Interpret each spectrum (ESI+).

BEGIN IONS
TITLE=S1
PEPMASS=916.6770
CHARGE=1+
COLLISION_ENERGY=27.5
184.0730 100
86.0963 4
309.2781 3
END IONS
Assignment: C54H95NO8P+; most likely C54H94NO8P as [M+H]+. No structure assigned. Likely class: Glycerophospholipids. (p = 0.98). RT 20.4 min.
Peak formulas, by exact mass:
- 86.0963 C5H12N+

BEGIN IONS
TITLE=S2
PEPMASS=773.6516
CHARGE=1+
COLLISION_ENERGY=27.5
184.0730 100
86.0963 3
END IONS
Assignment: [M+H]+ of SM 39:1;O2, C44H89N2O6P. (p = 0.97). RT 20.4 min.

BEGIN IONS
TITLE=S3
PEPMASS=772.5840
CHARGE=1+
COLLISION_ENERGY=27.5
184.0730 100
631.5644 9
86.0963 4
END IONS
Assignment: The ion is C43H83NO8P+. (p = 1.00). RT 20.4 min.
Peak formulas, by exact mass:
- 631.5644 C41H75O4+

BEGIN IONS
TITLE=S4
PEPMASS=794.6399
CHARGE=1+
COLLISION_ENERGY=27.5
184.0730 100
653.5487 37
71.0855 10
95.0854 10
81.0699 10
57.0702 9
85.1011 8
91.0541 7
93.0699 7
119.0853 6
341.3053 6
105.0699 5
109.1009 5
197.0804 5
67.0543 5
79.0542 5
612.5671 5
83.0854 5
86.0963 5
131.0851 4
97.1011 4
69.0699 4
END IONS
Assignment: The ion is C47H89NO6P+. Another ion of the same compound would help confirm this. (p = 0.92). RT 20.4 min.
Peak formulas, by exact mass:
- 57.0702 C4H9+
- 67.0543 C5H7+
- 71.0855 C5H11+
- 79.0542 C6H7+
- 81.0699 C6H9+
- 83.0854 C6H11+
- 85.1011 C6H13+
- 86.0963 C5H12N+
- 91.0541 C7H7+
- 93.0699 C7H9+
- 95.0854 C7H11+
- 97.1011 C7H13+
- 105.0699 C8H9+
- 109.1009 C8H13+
- 119.0853 C9H11+
- 131.0851 C10H11+
- 341.3053 C21H41O3+

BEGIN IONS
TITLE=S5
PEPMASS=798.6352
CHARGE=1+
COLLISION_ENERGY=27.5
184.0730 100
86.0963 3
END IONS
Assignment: C46H89NO7P+; most likely C46H88NO7P as [M+H]+. No structure assigned. (p = 0.99). RT 20.4 min.

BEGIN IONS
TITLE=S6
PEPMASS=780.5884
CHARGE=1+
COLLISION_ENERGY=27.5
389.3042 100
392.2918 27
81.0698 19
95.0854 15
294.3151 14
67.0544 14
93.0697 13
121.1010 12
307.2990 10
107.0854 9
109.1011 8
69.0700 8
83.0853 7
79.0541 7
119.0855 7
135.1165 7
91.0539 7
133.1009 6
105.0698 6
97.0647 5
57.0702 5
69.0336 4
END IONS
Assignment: The ion is C45H83NO7P+. Likely class: Glycerophospholipids. (p = 1.00). RT 20.4 min.
Peak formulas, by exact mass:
- 57.0702 C4H9+
- 67.0544 C5H7+
- 69.0336 C4H5O+
- 69.0700 C5H9+
- 79.0541 C6H7+
- 81.0698 C6H9+
- 83.0853 C6H11+
- 91.0539 C7H7+
- 93.0697 C7H9+
- 95.0854 C7H11+
- 97.0647 C6H9O+
- 105.0698 C8H9+
- 107.0854 C8H11+
- 109.1011 C8H13+
- 119.0855 C9H11+
- 121.1010 C9H13+
- 133.1009 C10H13+
- 135.1165 C10H15+
- 294.3151 C20H40N+
- 307.2990 C21H39O+
- 389.3042 C25H41O3+
- 392.2918 C20H43NO4P+

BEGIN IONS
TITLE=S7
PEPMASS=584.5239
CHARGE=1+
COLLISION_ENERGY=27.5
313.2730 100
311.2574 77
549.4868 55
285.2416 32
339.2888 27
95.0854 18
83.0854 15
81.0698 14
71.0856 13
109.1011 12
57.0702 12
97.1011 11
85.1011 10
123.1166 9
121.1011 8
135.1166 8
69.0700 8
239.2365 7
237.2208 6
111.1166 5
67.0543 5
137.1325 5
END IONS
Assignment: Level 3: DG 32:1 | C35H66O5 | [M+NH4]+. Only the total of carbons and double bonds is known. RT 20.4 min.
Peak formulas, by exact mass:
- 57.0702 C4H9+
- 67.0543 C5H7+
- 69.0700 C5H9+
- 71.0856 C5H11+
- 81.0698 C6H9+
- 83.0854 C6H11+
- 85.1011 C6H13+
- 95.0854 C7H11+
- 97.1011 C7H13+
- 109.1011 C8H13+
- 111.1166 C8H15+
- 121.1011 C9H13+
- 123.1166 C9H15+
- 135.1166 C10H15+
- 137.1325 C10H17+
- 237.2208 C16H29O+
- 239.2365 C16H31O+
- 285.2416 C17H33O3+
- 311.2574 C19H35O3+
- 313.2730 C19H37O3+
- 339.2888 C21H39O3+
- 549.4868 C35H65O4+ (H2O + NH3 lost)

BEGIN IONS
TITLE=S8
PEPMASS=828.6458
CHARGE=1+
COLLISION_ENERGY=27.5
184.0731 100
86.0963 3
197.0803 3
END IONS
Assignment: The ion is C47H91NO8P+. Likely class: Glycerophospholipids. (p = 1.00). RT 20.5 min.

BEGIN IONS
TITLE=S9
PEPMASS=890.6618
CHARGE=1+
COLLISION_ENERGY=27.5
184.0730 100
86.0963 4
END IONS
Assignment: [M+H]+ of PC 44:6, C52H92NO8P. (p = 1.00). RT 20.5 min.

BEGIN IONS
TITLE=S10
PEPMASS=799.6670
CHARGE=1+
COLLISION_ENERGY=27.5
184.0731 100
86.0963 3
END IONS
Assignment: [M+H]+ of SM 41:2;O2, C46H91N2O6P. (p = 0.97). RT 20.5 min.

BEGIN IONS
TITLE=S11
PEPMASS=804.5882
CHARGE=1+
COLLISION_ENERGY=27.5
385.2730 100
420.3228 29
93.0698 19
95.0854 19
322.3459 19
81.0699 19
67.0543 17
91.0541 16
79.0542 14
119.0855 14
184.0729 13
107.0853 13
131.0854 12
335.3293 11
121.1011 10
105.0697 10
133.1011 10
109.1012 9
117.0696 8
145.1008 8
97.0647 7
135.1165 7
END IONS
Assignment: The ion is C47H83NO7P+. Likely class: Glycerophospholipids. (p = 1.00). RT 20.5 min.
Peak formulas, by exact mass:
- 67.0543 C5H7+
- 79.0542 C6H7+
- 81.0699 C6H9+
- 91.0541 C7H7+
- 93.0698 C7H9+
- 95.0854 C7H11+
- 97.0647 C6H9O+
- 105.0697 C8H9+
- 107.0853 C8H11+
- 109.1012 C8H13+
- 117.0696 C9H9+
- 119.0855 C9H11+
- 121.1011 C9H13+
- 131.0854 C10H11+
- 133.1011 C10H13+
- 135.1165 C10H15+
- 145.1008 C11H13+
- 322.3459 C22H44N+
- 335.3293 C23H43O+
- 385.2730 C25H37O3+
- 420.3228 C22H47NO4P+

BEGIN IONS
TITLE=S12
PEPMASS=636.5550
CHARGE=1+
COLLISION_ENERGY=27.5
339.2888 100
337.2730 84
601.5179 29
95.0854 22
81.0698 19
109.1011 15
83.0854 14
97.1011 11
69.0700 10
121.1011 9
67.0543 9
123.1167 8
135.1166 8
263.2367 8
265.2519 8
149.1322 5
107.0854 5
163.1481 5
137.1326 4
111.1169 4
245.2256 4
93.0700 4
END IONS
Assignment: Lipid: DG 18:1_18:2 (C39H70O5, [M+NH4]+). RT 20.5 min.
Peak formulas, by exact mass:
- 67.0543 C5H7+
- 69.0700 C5H9+
- 81.0698 C6H9+
- 83.0854 C6H11+
- 93.0700 C7H9+
- 95.0854 C7H11+
- 97.1011 C7H13+
- 107.0854 C8H11+
- 109.1011 C8H13+
- 111.1169 C8H15+
- 121.1011 C9H13+
- 123.1167 C9H15+
- 135.1166 C10H15+
- 137.1326 C10H17+
- 149.1322 C11H17+
- 163.1481 C12H19+
- 245.2256 C18H29+
- 263.2367 C18H31O+
- 265.2519 C18H33O+
- 337.2730 C21H37O3+
- 339.2888 C21H39O3+
- 601.5179 C39H69O4+ (H2O + NH3 lost)

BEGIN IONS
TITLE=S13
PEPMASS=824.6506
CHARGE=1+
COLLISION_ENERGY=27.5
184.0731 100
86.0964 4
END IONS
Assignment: C48H91NO7P+; most likely C48H90NO7P as [M+H]+. No structure assigned. (p = 1.00). RT 20.5 min.

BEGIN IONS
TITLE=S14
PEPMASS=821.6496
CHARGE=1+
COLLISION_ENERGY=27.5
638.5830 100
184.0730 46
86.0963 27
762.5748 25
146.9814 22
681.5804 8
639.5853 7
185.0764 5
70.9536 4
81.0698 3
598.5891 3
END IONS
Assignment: C46H91N2NaO6P+; most likely C46H91N2O6P as [M+Na]+. No structure assigned. (p = 0.97). RT 20.5 min.
Peak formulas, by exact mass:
- 86.0963 C5H12N+
- 146.9814 C2H5NaO4P+
- 638.5830 C41H77NNaO2+
- 762.5748 C43H82NNaO6P+ (C3H9N lost)

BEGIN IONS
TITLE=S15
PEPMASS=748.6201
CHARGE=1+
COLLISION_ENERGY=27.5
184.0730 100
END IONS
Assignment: [M+H]+ of PC O-34:0, C42H86NO7P. (p = 0.97). RT 20.5 min.

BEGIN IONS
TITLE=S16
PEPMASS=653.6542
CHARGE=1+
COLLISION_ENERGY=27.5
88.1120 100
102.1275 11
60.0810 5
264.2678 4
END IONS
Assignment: Ion C41H85N2O3+; neutral C41H84N2O3, RDBE 1; structure open. RT 20.5 min.
Peak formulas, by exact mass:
- 60.0810 C3H10N+
- 88.1120 C5H14N+
- 102.1275 C6H16N+

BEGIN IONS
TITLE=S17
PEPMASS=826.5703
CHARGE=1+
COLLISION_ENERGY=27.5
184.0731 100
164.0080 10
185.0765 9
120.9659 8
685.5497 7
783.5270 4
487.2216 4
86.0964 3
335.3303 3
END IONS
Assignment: The ion is C44H86KNO8P+. Another ion of the same compound would help confirm this. (p = 0.91). RT 20.5 min.
Peak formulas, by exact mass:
- 783.5270 C42H81KO8P+ (C2H5N lost)

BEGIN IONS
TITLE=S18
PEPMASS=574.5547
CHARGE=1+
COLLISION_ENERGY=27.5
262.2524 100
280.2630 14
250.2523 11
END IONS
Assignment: C38H72NO2+; most likely C38H73NO3 as [M+H-H2O]+. No structure assigned. Likely class: Fatty Acyls. (p = 0.99). RT 20.6 min.
Peak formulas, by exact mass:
- 250.2523 C17H32N+
- 262.2524 C18H32N+
- 280.2630 C18H34NO+

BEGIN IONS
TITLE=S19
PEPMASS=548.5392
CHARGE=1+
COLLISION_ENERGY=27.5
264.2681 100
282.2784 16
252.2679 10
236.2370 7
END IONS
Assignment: Level 3: Cer 18:1;O2/18:0 | C36H71NO3 | [M+H-H2O]+. RT 20.6 min.
Peak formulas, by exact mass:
- 236.2370 C16H30N+
- 252.2679 C17H34N+
- 264.2681 C18H34N+
- 282.2784 C18H36NO+

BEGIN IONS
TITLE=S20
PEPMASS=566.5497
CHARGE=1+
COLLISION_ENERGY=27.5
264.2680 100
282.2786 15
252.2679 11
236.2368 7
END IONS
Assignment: Head-group and chain ions give ceramide: Cer 18:1;O2/18:0, C36H71NO3, [M+H]+. RT 20.6 min.
Peak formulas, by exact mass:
- 236.2368 C16H30N+
- 252.2679 C17H34N+
- 264.2680 C18H34N+
- 282.2786 C18H36NO+

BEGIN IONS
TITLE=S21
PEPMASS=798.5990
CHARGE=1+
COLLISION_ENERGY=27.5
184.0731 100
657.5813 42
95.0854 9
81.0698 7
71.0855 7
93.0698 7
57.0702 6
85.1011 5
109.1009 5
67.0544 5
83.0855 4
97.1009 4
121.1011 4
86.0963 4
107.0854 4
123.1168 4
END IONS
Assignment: The ion is C45H85NO8P+. (p = 1.00). RT 20.6 min.
Peak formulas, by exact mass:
- 57.0702 C4H9+
- 67.0544 C5H7+
- 71.0855 C5H11+
- 81.0698 C6H9+
- 83.0855 C6H11+
- 85.1011 C6H13+
- 93.0698 C7H9+
- 95.0854 C7H11+
- 97.1009 C7H13+
- 109.1009 C8H13+
- 657.5813 C43H77O4+

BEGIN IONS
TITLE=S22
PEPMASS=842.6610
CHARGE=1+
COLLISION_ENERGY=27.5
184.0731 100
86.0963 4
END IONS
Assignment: C48H93NO8P+; most likely C48H92NO8P as [M+H]+. No structure assigned. (p = 1.00). RT 20.7 min.

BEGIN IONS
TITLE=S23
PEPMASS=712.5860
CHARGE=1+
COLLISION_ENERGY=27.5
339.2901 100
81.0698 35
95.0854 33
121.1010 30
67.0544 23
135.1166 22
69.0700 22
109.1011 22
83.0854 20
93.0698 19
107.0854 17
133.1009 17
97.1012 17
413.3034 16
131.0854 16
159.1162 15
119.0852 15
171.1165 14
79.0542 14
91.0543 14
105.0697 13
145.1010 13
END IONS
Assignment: Ion formula probably C45H78NO5+. RT 20.7 min.
Peak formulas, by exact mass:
- 67.0544 C5H7+
- 69.0700 C5H9+
- 79.0542 C6H7+
- 81.0698 C6H9+
- 83.0854 C6H11+
- 91.0543 C7H7+
- 93.0698 C7H9+
- 95.0854 C7H11+
- 97.1012 C7H13+
- 105.0697 C8H9+
- 107.0854 C8H11+
- 109.1011 C8H13+
- 119.0852 C9H11+
- 121.1010 C9H13+
- 131.0854 C10H11+
- 133.1009 C10H13+
- 135.1166 C10H15+
- 145.1010 C11H13+
- 159.1162 C12H15+
- 171.1165 C13H15+
- 339.2901 C21H39O3+
- 413.3034 C27H41O3+

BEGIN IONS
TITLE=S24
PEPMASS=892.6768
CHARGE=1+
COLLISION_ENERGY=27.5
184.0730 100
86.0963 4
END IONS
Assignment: [M+H]+ of PC 44:5, C52H94NO8P. (p = 0.94). RT 20.7 min.
Peak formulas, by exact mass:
- 86.0963 C5H12N+

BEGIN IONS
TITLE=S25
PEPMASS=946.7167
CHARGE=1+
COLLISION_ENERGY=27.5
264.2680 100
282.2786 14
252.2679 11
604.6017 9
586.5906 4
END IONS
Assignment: C52H100NO13+; most likely C52H99NO13 as [M+H]+. No structure assigned. Likely class: Sphingolipids. (p = 0.99). RT 20.7 min.
Peak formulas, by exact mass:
- 252.2679 C17H34N+
- 264.2680 C18H34N+
- 282.2786 C18H36NO+
- 604.6017 C40H78NO2+

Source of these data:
Mass spectrometer: Thermo Q Exactive Orbitrap
Method: positive mode
Run type: pooled QC
This injection: treatment: Control Diet; genotype: WT; material: Heart; sample source: Heart
Study: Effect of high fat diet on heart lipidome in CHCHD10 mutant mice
